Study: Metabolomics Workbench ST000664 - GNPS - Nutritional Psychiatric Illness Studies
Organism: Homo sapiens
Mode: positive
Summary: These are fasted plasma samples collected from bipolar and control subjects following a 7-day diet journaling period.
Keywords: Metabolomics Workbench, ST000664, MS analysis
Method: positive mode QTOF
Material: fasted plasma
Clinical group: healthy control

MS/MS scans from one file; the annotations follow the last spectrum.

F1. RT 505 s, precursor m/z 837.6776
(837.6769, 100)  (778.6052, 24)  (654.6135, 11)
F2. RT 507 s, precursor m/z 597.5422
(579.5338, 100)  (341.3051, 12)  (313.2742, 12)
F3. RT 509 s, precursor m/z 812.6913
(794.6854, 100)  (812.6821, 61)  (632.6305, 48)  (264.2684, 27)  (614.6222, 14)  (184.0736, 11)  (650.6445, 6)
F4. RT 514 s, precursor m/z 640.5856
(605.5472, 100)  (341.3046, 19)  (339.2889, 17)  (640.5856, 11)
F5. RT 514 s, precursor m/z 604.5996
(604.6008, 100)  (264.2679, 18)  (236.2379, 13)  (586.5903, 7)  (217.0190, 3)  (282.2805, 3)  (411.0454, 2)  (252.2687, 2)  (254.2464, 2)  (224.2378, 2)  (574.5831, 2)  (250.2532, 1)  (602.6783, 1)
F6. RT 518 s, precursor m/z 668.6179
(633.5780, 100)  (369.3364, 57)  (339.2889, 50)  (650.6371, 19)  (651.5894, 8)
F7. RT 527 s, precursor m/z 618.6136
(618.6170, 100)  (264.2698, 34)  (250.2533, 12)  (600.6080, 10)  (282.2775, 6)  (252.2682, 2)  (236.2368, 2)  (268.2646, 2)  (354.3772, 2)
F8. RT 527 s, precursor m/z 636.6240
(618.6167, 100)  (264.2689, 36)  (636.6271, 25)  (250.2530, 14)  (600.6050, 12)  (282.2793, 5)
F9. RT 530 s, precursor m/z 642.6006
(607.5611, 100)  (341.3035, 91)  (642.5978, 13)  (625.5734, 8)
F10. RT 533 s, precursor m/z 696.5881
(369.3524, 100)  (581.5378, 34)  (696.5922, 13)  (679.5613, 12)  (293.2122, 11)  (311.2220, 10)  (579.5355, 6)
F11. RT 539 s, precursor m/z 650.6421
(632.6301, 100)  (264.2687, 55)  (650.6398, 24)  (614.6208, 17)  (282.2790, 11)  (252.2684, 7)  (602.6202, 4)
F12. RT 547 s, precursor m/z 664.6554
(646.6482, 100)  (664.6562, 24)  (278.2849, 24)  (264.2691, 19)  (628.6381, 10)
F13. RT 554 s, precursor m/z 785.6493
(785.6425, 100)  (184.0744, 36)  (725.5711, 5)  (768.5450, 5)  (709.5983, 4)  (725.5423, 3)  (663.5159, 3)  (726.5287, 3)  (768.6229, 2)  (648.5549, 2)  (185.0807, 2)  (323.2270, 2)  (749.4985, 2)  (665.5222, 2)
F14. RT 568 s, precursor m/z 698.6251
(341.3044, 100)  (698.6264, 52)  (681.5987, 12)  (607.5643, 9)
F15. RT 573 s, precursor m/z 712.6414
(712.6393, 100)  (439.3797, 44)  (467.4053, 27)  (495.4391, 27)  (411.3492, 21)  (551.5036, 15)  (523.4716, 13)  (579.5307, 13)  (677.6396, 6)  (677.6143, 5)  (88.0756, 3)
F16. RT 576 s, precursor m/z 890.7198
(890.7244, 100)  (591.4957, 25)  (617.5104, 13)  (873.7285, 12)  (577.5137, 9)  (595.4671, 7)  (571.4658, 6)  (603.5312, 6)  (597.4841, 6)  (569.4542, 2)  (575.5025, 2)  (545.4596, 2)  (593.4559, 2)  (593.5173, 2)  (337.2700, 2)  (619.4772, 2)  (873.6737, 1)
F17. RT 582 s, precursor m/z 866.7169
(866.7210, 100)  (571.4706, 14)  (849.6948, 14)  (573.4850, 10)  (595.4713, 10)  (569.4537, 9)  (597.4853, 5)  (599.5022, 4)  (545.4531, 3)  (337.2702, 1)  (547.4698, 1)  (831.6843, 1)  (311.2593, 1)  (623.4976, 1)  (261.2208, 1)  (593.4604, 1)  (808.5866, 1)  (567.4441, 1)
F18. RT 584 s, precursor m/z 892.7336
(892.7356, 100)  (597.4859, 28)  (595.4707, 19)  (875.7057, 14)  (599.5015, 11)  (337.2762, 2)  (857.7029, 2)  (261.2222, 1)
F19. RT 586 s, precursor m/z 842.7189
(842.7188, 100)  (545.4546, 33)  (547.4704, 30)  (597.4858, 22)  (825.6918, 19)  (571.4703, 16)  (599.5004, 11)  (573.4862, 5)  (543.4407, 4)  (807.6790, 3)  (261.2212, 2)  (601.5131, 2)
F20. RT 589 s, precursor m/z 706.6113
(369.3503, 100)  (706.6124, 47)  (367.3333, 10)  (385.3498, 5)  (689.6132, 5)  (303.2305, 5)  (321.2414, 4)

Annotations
F1 (837.6776): Lipid SM 42:1;O2 (C47H95N2O6P, [M+Na]+); chains and positions are not fixed. Estimated probability 0.94.
Peak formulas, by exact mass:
  778.6052 C44H86NNaO6P+ loss of C3H9N
  837.6769 precursor
F2 (597.5422): C37H73O5+; most likely C37H72O5 as [M+H]+. No structure assigned.
Peak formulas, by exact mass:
  313.2742 C19H37O3+
  341.3051 C21H41O3+
  579.5338 C37H71O4+ loss of H2O
F3 (812.6913): Tentative: HexCer 18:1;O2/24:0 (C48H93NO8, [M+H]+). (hexosylceramide).
Peak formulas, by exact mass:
  264.2684 C18H34N+
  632.6305 C42H82NO2+ loss of C6H12O6
  794.6854 C48H92NO7+ loss of H2O
F4 (640.5856): C39H78NO5+; most likely C39H74O5 as [M+NH4]+. No structure assigned. Likely class: Glycerolipids.
Peak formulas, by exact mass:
  339.2889 C21H39O3+
  341.3046 C21H41O3+
  605.5472 C39H73O4+ loss of H2O + NH3
  640.5856 precursor
F5 (604.5996): The ion is C40H78NO2+.
Peak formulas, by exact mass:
  224.2378 C15H30N+
  236.2379 C16H30N+
  250.2532 C17H32N+
  252.2687 C17H34N+
  254.2464 C16H32NO+
  264.2679 C18H34N+
  282.2805 C18H36NO+
  586.5903 C40H76NO+ loss of H2O
  604.6008 precursor
F6 (668.6179): DG 18:1_20:0, C41H78O5, [M+NH4]+; diacylglycerol by its class-specific fragments.
Peak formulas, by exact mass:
  339.2889 C21H39O3+
  369.3364 C23H45O3+
  633.5780 C41H77O4+ loss of H2O + NH3
  651.5894 C41H79O5+ loss of NH3
F7 (618.6136): The ion is C41H80NO2+. Likely class: Sphingolipids.
Peak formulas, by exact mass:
  236.2368 C16H30N+
  250.2533 C17H32N+
  252.2682 C17H34N+
  264.2698 C18H34N+
  268.2646 C17H34NO+
  282.2775 C18H36NO+
  600.6080 C41H78NO+ loss of H2O
  618.6170 precursor
F8 (636.6240): Cer 41:1;O2, C41H81NO3, [M+H]+; ceramide by its class-specific fragments.
Peak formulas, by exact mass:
  250.2530 C17H32N+
  264.2689 C18H34N+
  282.2793 C18H36NO+
  600.6050 C41H78NO+ loss of 2 H2O
  618.6167 C41H80NO2+ loss of H2O
  636.6271 precursor
F9 (642.6006): Level 3: DG 18:0_18:0 | C39H76O5 | [M+NH4]+.
Peak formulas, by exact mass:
  341.3035 C21H41O3+
  625.5734 C39H77O5+ loss of NH3
  642.5978 precursor
F10 (696.5881): The ion is C45H78NO4+. Likely class: Steroids and steroid derivatives.
Peak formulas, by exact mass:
  293.2122 C18H29O3+
  311.2220 C18H31O4+
  369.3524 C27H45+
  579.5355 C37H71O4+ loss of C8H7N
  696.5922 precursor
F11 (650.6421): ceramide; Cer 18:1;O2/24:0; C42H83NO3; [M+H]+.
Peak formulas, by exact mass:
  252.2684 C17H34N+
  264.2687 C18H34N+
  282.2790 C18H36NO+
  602.6202 C41H80NO+ loss of CH4O2
  614.6208 C42H80NO+ loss of 2 H2O
  632.6301 C42H82NO2+ loss of H2O
  650.6398 precursor
F12 (664.6554): C43H86NO3+; most likely C43H85NO3 as [M+H]+. No structure assigned. Likely class: Sphingolipids.
Peak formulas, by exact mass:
  264.2691 C18H34N+
  278.2849 C19H36N+
  628.6381 C43H82NO+ loss of 2 H2O
  646.6482 C43H84NO2+ loss of H2O
  664.6562 precursor
F13 (785.6493): SM 40:2;O2, C45H89N2O6P, [M+H]+; sphingomyelin by its class-specific fragments. Only the total of carbons and double bonds is known.
Peak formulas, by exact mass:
  184.0744 C5H15NO4P+
  709.5983 C42H82N2O4P+ loss of C3H8O2
  725.5711 C42H80NO6P+•
  768.6229 C45H87NO6P+ loss of NH3
F14 (698.6251): The ion is C42H84NO6+. Likely class: Glycerolipids. Estimated probability 0.95.
Peak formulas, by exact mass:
  341.3044 C21H41O3+
  607.5643 C39H75O4+ loss of C3H9NO2
  681.5987 C42H81O6+ loss of NH3
  698.6264 precursor
F15 (712.6414): [M+NH4]+ of TG 40:0, C43H82O6 (rule-based lipid annotation).
Peak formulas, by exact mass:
  88.0756 C4H10NO+
  411.3492 C25H47O4+
  439.3797 C27H51O4+
  495.4391 C31H59O4+
  523.4716 C33H63O4+ loss of C10H23NO2
  551.5036 C35H67O4+ loss of C8H19NO2
  579.5307 C37H71O4+ loss of C6H15NO2
  712.6393 precursor
F16 (890.7198): [M+NH4]+ of TG 54:9, C57H92O6 (rule-based lipid annotation).
Peak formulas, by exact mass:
  569.4542 C37H61O4+
  575.5025 C37H67O4+
  591.4957 C37H67O5+
  593.4559 C39H61O4+
  597.4841 C39H65O4+
  603.5312 C39H71O4+
  617.5104 C39H69O5+
  890.7244 precursor
F17 (866.7169): [M+NH4]+ of TG 52:7, C55H92O6 (rule-based lipid annotation).
Peak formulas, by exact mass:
  261.2208 C18H29O+
  311.2593 C19H35O3+
  545.4531 C35H61O4+
  547.4698 C35H63O4+
  567.4441 C37H59O4+
  569.4537 C37H61O4+
  571.4706 C37H63O4+
  573.4850 C37H65O4+
  593.4604 C39H61O4+
  595.4713 C39H63O4+
  597.4853 C39H65O4+
  599.5022 C39H67O4+
  831.6843 C55H91O5+ loss of H2O + NH3
  849.6948 C55H93O6+ loss of NH3
  866.7210 precursor
F18 (892.7336): The ion is C57H98NO6+. Likely class: Glycerolipids. Estimated probability 1.00.
Peak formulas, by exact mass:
  261.2222 C18H29O+
  595.4707 C39H63O4+
  597.4859 C39H65O4+
  599.5015 C39H67O4+
  857.7029 C57H93O5+ loss of H2O + NH3
  892.7356 precursor
F19 (842.7189): [M+NH4]+ of TG 50:5, C53H92O6 (rule-based lipid annotation). Only the total of carbons and double bonds is known.
Peak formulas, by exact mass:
  261.2212 C18H29O+
  543.4407 C35H59O4+
  545.4546 C35H61O4+
  547.4704 C35H63O4+
  571.4703 C37H63O4+
  573.4862 C37H65O4+
  597.4858 C39H65O4+
  599.5004 C39H67O4+
  825.6918 C53H93O6+ loss of NH3
  842.7188 precursor
F20 (706.6113): Lipid CE 20:4;O (C47H76O3, [M+NH4]+); chains and positions are not fixed. Estimated probability 0.94.
Peak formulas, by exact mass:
  303.2305 C20H31O2+
  321.2414 C20H33O3+
  369.3503 C27H45+
  706.6124 precursor
